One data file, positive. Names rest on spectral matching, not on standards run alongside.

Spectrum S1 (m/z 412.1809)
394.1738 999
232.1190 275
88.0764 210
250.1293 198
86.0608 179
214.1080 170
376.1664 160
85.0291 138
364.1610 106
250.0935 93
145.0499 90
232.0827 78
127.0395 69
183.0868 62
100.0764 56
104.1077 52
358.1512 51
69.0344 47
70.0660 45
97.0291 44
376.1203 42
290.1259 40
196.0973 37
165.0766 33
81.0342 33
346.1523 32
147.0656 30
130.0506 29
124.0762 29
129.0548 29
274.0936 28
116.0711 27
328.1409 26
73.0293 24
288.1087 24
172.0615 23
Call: Likely formula C16H29NO11 ([M+H]+, ion C16H30NO11+). (p = 0.96). Retention 1.6 min.
Assigned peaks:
  69.0344 C4H5O+
  70.0660 C4H8N+
  85.0291 C4H5O2+
  86.0608 C4H8NO+
  88.0764 C4H10NO+
  97.0291 C5H5O2+
  100.0764 C5H10NO+
  104.1077 C5H14NO+
  127.0395 C6H7O3+
  145.0499 C6H9O4+
  183.0868 C6H15O6+
  214.1080 C10H16NO4+
  232.0827 C9H14NO6+
  232.1190 C10H18NO5+
  250.0935 C9H16NO7+
  250.1293 C10H20NO6+
  290.1259 C12H20NO7+
  358.1512 C16H24NO8+ (loss of 3 H2O)
  364.1610 C15H26NO9+ (loss of CH4O2)
  394.1738 C16H28NO10+ (loss of H2O)

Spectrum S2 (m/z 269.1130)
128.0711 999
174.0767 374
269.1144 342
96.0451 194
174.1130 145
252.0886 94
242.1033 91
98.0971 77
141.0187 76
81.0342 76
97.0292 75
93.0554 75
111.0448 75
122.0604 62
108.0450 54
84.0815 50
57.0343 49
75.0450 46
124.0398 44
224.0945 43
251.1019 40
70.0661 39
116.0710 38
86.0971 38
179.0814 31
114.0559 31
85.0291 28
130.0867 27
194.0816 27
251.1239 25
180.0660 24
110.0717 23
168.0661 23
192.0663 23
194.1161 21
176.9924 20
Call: The ion is C12H17N2O5+. Likely class: Carboxylic acids and derivatives. (p = 0.99). Retention 1.6 min.
Assigned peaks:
  57.0343 C3H5O+
  75.0450 C3H7O2+
  81.0342 C5H5O+
  84.0815 C5H10N+
  93.0554 C3H9O3+
  96.0451 C5H6NO+
  97.0292 C5H5O2+
  98.0971 C6H12N+
  108.0450 C6H6NO+
  111.0448 C6H7O2+
  122.0604 C7H8NO+
  124.0398 C6H6NO2+
  128.0711 C6H10NO2+
  141.0187 C6H5O4+
  174.0767 C7H12NO4+ (loss of C5H5NO)
  242.1033 C11H16NO5+ (loss of HCN)
  252.0886 C12H14NO5+ (loss of NH3)
  269.1144 C12H17N2O5+ precursor

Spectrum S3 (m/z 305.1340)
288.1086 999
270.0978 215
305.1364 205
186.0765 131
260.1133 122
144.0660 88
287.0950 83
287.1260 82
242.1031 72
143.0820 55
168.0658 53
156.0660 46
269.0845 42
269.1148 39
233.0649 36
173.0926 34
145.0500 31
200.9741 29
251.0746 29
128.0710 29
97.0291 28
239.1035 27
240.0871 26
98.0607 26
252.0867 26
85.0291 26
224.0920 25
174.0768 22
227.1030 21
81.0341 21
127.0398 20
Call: The ion is C12H21N2O7+. (p = 0.99). Retention 1.6 min.
Assigned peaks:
  143.0820 C6H11N2O2+
  144.0660 C6H10NO3+
  156.0660 C7H10NO3+
  168.0658 C8H10NO3+
  186.0765 C8H12NO4+
  242.1031 C11H16NO5+ (loss of CH5NO2)
  260.1133 C11H18NO6+ (loss of CH3NO)
  270.0978 C12H16NO6+ (loss of H2O + NH3)
  287.1260 C12H19N2O6+ (loss of H2O)
  288.1086 C12H18NO7+ (loss of NH3)
  305.1364 C12H21N2O7+ precursor

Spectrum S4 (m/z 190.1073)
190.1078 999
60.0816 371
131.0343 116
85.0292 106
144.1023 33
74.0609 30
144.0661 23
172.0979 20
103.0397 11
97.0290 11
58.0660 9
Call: The ion is C8H16NO4+. (p = 1.00). Retention 1.6 min.
Assigned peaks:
  60.0816 C3H10N+
  74.0609 C3H8NO+
  85.0292 C4H5O2+
  131.0343 C5H7O4+ (loss of C3H9N)
  144.0661 C6H10NO3+ (loss of C2H6O)
  144.1023 C7H14NO2+ (loss of CH2O2)
  172.0979 C8H14NO3+ (loss of H2O)
  190.1078 C8H16NO4+ precursor

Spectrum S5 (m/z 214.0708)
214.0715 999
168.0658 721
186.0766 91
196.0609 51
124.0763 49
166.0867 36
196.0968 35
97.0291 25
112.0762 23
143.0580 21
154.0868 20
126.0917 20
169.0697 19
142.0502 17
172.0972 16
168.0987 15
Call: The ion is C9H12NO5+. (p = 1.00). Retention 1.6 min.
Assigned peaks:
  124.0763 C7H10NO+ (loss of C2H2O4)
  168.0658 C8H10NO3+ (loss of CH2O2)
  186.0766 C8H12NO4+ (loss of CO)
  196.0609 C9H10NO4+ (loss of H2O)
  214.0715 C9H12NO5+ precursor

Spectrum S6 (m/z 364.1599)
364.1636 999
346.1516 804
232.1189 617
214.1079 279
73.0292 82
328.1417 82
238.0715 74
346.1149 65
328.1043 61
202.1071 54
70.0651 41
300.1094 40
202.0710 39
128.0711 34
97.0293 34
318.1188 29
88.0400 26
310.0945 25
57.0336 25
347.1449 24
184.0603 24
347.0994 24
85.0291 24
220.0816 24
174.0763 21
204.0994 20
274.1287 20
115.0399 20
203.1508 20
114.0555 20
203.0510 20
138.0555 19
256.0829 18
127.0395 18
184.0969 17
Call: The ion is C15H26NO9+. (p = 0.94). Retention 1.6 min.
Assigned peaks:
  70.0651 C4H8N+
  73.0292 C3H5O2+
  97.0293 C5H5O2+
  128.0711 C6H10NO2+
  202.0710 C8H12NO5+
  214.1079 C10H16NO4+
  232.1189 C10H18NO5+
  300.1094 C13H18NO7+ (loss of C2H8O2)
  328.1417 C15H22NO7+ (loss of 2 H2O)
  346.1516 C15H24NO8+ (loss of H2O)
  364.1636 C15H26NO9+ precursor

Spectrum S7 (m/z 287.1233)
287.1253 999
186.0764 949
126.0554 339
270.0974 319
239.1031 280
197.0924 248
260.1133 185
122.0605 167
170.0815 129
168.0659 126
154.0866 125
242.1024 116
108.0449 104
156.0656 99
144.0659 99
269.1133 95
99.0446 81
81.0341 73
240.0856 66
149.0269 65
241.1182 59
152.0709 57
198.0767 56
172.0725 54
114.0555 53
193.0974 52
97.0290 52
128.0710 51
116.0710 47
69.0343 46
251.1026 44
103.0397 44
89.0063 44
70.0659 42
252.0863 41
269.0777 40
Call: The ion is C12H19N2O6+. Likely class: Carboxylic acids and derivatives. (p = 0.97). Retention 1.6 min.
Assigned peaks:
  69.0343 C4H5O+
  70.0659 C4H8N+
  81.0341 C5H5O+
  97.0290 C5H5O2+
  99.0446 C5H7O2+
  103.0397 C4H7O3+
  108.0449 C6H6NO+
  114.0555 C5H8NO2+
  116.0710 C5H10NO2+
  122.0605 C7H8NO+
  126.0554 C6H8NO2+
  128.0710 C6H10NO2+
  144.0659 C6H10NO3+
  152.0709 C8H10NO2+
  154.0866 C8H12NO2+
  156.0656 C7H10NO3+
  168.0659 C8H10NO3+
  170.0815 C8H12NO3+
  186.0764 C8H12NO4+
  193.0974 C10H13N2O2+ (loss of C2H6O4)
  197.0924 C9H13N2O3+ (loss of C3H6O3)
  198.0767 C9H12NO4+ (loss of C3H7NO2)
  239.1031 C11H15N2O4+ (loss of CH4O2)
  260.1133 C11H18NO6+ (loss of HCN)
  270.0974 C12H16NO6+ (loss of NH3)
  287.1253 C12H19N2O6+ precursor

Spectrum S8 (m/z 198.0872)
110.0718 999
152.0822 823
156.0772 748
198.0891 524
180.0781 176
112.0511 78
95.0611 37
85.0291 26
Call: Neutral formula C8H11N3O3 ([M+H]+); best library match N-Acetylhistidine, SMILES CC(=O)NC(Cc1cnc[nH]1)C(=O)O. Retention 1.6 min.
Assigned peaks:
  95.0611 C5H7N2+
  110.0718 C5H8N3+ histidine immonium
  152.0822 C7H10N3O+ (loss of CH2O2)
  156.0772 C6H10N3O2+ (loss of C2H2O)
  180.0781 C8H10N3O2+ (loss of H2O)
  198.0891 C8H12N3O3+ precursor

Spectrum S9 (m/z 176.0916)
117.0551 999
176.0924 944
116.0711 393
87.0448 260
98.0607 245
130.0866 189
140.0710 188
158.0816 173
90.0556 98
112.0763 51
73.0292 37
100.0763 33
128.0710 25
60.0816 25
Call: The ion is C7H14NO4+. Likely class: Carboxylic acids and derivatives. (p = 1.00). Retention 1.6 min.
Assigned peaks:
  87.0448 C4H7O2+ (loss of C3H7NO2)
  90.0556 C3H8NO2+ (loss of C4H6O2)
  98.0607 C5H8NO+ (loss of C2H6O3)
  112.0763 C6H10NO+ (loss of CH2O2 + H2O)
  116.0711 C5H10NO2+ (loss of C2H4O2)
  117.0551 C5H9O3+ (loss of C2H5NO)
  130.0866 C6H12NO2+ (loss of CH2O2)
  140.0710 C7H10NO2+ (loss of 2 H2O)
  158.0816 C7H12NO3+ (loss of H2O)
  176.0924 C7H14NO4+ precursor

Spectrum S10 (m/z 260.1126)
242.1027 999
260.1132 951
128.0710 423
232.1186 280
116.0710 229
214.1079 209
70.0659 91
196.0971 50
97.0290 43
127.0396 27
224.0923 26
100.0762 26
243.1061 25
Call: The ion is C11H18NO6+. (p = 1.00). Retention 1.7 min.
Assigned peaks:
  70.0659 C4H8N+
  97.0290 C5H5O2+
  116.0710 C5H10NO2+
  128.0710 C6H10NO2+
  196.0971 C10H14NO3+ (loss of CH2O2 + H2O)
  214.1079 C10H16NO4+ (loss of CH2O2)
  232.1186 C10H18NO5+ (loss of CO)
  242.1027 C11H16NO5+ (loss of H2O)
  260.1132 C11H18NO6+ precursor

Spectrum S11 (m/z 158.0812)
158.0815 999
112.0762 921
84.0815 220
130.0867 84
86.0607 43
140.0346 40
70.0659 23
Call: The ion is C7H12NO3+. (p = 1.00). Retention 1.7 min.
Assigned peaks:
  84.0815 C5H10N+ (loss of C2H2O3)
  86.0607 C4H8NO+ (loss of C3H4O2)
  112.0762 C6H10NO+ (loss of CH2O2)
  130.0867 C6H12NO2+ (loss of CO)
  158.0815 C7H12NO3+ precursor

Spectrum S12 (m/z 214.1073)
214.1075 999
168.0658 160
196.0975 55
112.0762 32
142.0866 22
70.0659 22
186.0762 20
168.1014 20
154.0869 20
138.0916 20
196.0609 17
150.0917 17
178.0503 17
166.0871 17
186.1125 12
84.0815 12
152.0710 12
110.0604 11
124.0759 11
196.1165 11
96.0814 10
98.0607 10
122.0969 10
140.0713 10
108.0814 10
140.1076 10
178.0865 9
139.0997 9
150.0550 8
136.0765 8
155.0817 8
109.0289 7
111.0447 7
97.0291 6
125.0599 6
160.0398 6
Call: The ion is C10H16NO4+. May be an in-source fragment. (p = 1.00). Retention 1.7 min.
Assigned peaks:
  70.0659 C4H8N+
  84.0815 C5H10N+
  96.0814 C6H10N+
  98.0607 C5H8NO+
  108.0814 C7H10N+
  109.0289 C6H5O2+
  110.0604 C6H8NO+
  111.0447 C6H7O2+
  112.0762 C6H10NO+
  122.0969 C8H12N+ (loss of C2H4O4)
  124.0759 C7H10NO+ (loss of C3H6O3)
  136.0765 C8H10NO+ (loss of C2H6O3)
  138.0916 C8H12NO+ (loss of C2H4O3)
  140.0713 C7H10NO2+ (loss of C3H6O2)
  140.1076 C8H14NO+ (loss of C2H2O3)
  142.0866 C7H12NO2+ (loss of C3H4O2)
  150.0550 C8H8NO2+ (loss of C2H8O2)
  150.0917 C9H12NO+ (loss of CH2O2 + H2O)
  152.0710 C8H10NO2+ (loss of C2H6O2)
  154.0869 C8H12NO2+ (loss of C2H4O2)
  166.0871 C9H12NO2+ (loss of CH4O2)
  168.0658 C8H10NO3+ (loss of C2H6O)
  178.0865 C10H12NO2+ (loss of 2 H2O)
  186.0762 C8H12NO4+ (loss of C2H4)
  186.1125 C9H16NO3+ (loss of CO)
  196.0975 C10H14NO3+ (loss of H2O)
  214.1075 C10H16NO4+ precursor

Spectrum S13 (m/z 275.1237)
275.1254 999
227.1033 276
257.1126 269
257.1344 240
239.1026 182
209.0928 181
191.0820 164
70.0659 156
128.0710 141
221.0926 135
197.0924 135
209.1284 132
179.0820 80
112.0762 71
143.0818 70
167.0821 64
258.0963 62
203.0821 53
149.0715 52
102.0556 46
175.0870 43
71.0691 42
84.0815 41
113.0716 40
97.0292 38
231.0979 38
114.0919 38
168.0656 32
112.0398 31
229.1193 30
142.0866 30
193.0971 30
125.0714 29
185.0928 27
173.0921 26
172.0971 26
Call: The ion is C11H19N2O6+. (p = 1.00). Retention 1.7 min.
Assigned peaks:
  70.0659 C4H8N+
  84.0815 C5H10N+
  97.0292 C5H5O2+
  102.0556 C4H8NO2+
  112.0398 C5H6NO2+
  112.0762 C6H10NO+
  113.0716 C5H9N2O+
  114.0919 C6H12NO+
  125.0714 C6H9N2O+
  128.0710 C6H10NO2+
  142.0866 C7H12NO2+
  143.0818 C6H11N2O2+
  149.0715 C8H9N2O+
  167.0821 C8H11N2O2+
  168.0656 C8H10NO3+
  172.0971 C8H14NO3+
  173.0921 C7H13N2O3+
  175.0870 C10H11N2O+
  179.0820 C9H11N2O2+ (loss of C2H8O4)
  185.0928 C8H13N2O3+ (loss of C3H6O3)
  191.0820 C10H11N2O2+ (loss of CH8O4)
  193.0971 C10H13N2O2+ (loss of CH6O4)
  197.0924 C9H13N2O3+ (loss of C2H6O3)
  203.0821 C11H11N2O2+ (loss of H8O4)
  209.0928 C10H13N2O3+ (loss of CH6O3)
  221.0926 C11H13N2O3+ (loss of 3 H2O)
  227.1033 C10H15N2O4+ (loss of CH4O2)
  229.1193 C10H17N2O4+ (loss of CH2O2)
  231.0979 C9H15N2O5+ (loss of C2H4O)
  275.1254 C11H19N2O6+ precursor

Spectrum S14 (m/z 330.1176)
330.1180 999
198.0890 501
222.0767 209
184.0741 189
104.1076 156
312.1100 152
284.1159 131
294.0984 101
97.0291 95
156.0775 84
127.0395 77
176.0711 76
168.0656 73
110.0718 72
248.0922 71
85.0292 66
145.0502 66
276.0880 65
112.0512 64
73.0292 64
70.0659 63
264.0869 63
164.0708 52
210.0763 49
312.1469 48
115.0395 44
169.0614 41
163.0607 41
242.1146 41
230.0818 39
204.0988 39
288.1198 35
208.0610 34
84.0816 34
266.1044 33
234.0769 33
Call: Formula only (level 4): ion C14H20NO8+; adduct uncertain. Retention 1.7 min.
Assigned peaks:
  70.0659 C4H8N+
  73.0292 C3H5O2+
  84.0816 C5H10N+
  85.0292 C4H5O2+
  97.0291 C5H5O2+
  104.1076 C5H14NO+
  115.0395 C5H7O3+
  127.0395 C6H7O3+
  145.0502 C6H9O4+
  163.0607 C6H11O5+
  164.0708 C9H10NO2+
  168.0656 C8H10NO3+
  176.0711 C10H10NO2+
  184.0741 C9H12O4+•
  198.0890 C10H14O4+•
  208.0610 C10H10NO4+
  210.0763 C10H12NO4+
  222.0767 C11H12NO4+
  230.0818 C13H12NO3+
  234.0769 C12H12NO4+ (loss of C2H8O4)
  248.0922 C13H14NO4+ (loss of CH6O4)
  264.0869 C13H14NO5+ (loss of CH6O3)
  266.1044 C13H16NO5+ (loss of CH2O2 + H2O)
  276.0880 C14H14NO5+ (loss of 3 H2O)
  294.0984 C14H16NO6+ (loss of 2 H2O)
  312.1100 C14H18NO7+ (loss of H2O)
  330.1180 C14H20NO8+ precursor

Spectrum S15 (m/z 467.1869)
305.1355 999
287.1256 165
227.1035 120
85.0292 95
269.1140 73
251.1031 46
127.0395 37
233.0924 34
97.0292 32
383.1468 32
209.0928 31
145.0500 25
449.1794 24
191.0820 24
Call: The ion is C18H31N2O12+. (p = 1.00). Retention 1.7 min.
Assigned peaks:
  85.0292 C4H5O2+
  227.1035 C10H15N2O4+
  251.1031 C12H15N2O4+
  269.1140 C12H17N2O5+
  287.1256 C12H19N2O6+
  305.1355 C12H21N2O7+

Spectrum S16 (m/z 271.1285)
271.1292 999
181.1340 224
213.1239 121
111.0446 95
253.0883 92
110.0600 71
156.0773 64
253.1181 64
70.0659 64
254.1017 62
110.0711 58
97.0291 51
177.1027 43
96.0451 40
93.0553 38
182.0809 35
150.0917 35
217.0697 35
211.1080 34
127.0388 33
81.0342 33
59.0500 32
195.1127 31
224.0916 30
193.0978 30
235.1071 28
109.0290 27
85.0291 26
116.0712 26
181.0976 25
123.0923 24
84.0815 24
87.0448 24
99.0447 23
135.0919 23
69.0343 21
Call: Best ion formula, uncertain: C12H19N2O5+. (p = 0.52). Retention 1.7 min.
Assigned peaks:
  59.0500 C3H7O+
  69.0343 C4H5O+
  70.0659 C4H8N+
  81.0342 C5H5O+
  84.0815 C5H10N+
  85.0291 C4H5O2+
  87.0448 C4H7O2+
  93.0553 C3H9O3+
  96.0451 C5H6NO+
  97.0291 C5H5O2+
  99.0447 C5H7O2+
  109.0290 C6H5O2+
  110.0600 C6H8NO+
  111.0446 C6H7O2+
  116.0712 C5H10NO2+
  123.0923 C7H11N2+
  127.0388 C6H7O3+
  135.0919 C8H11N2+
  150.0917 C9H12NO+
  177.1027 C10H13N2O+ (loss of C2H6O4)
  181.0976 C9H13N2O2+ (loss of C3H6O3)
  181.1340 C10H17N2O+ (loss of C2H2O4)
  193.0978 C10H13N2O2+ (loss of C2H6O3)
  211.1080 C10H15N2O3+ (loss of C2H4O2)
  213.1239 C10H17N2O3+ (loss of C2H2O2)
  271.1292 C12H19N2O5+ precursor

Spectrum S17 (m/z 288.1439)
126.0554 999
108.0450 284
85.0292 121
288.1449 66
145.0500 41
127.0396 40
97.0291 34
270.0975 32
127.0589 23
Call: The ion is C13H22NO6+. (p = 0.95). Retention 1.7 min.
Assigned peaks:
  85.0292 C4H5O2+
  108.0450 C6H6NO+
  126.0554 C6H8NO2+
  127.0396 C6H7O3+
  145.0500 C6H9O4+
  288.1449 C13H22NO6+ precursor

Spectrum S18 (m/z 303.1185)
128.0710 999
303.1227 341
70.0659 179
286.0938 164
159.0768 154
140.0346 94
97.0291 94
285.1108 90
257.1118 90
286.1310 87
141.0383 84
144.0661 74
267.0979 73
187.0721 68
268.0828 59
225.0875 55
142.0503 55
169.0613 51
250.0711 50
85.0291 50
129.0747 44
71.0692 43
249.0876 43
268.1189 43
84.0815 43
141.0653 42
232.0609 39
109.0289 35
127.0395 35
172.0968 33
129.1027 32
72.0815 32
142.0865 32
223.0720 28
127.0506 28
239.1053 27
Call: The ion is C12H19N2O7+. Likely class: Carboxylic acids and derivatives. (p = 1.00). Retention 1.7 min.
Assigned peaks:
  70.0659 C4H8N+
  84.0815 C5H10N+
  85.0291 C4H5O2+
  97.0291 C5H5O2+
  128.0710 C6H10NO2+
  140.0346 C6H6NO3+
  142.0503 C6H8NO3+
  144.0661 C6H10NO3+
  159.0768 C6H11N2O3+
  169.0613 C7H9N2O3+
  187.0721 C7H11N2O4+
  225.0875 C10H13N2O4+ (loss of C2H6O3)
  249.0876 C12H13N2O4+ (loss of 3 H2O)
  267.0979 C12H15N2O5+ (loss of 2 H2O)
  268.0828 C12H14NO6+ (loss of H2O + NH3)
  286.0938 C12H16NO7+ (loss of NH3)
  303.1227 C12H19N2O7+ precursor

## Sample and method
Source given for the study: cereal vinegar sediment (food)
Instrument: Q Exactive HF-X
Preparation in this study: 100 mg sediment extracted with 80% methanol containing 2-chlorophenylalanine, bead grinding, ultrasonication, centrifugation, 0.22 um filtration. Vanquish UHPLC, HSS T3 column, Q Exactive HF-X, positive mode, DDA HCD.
Sample: extract: 80% methanol; method: positive mode, HSS T3, Q Exactive HF-X; material: cereal vinegar sediment
Data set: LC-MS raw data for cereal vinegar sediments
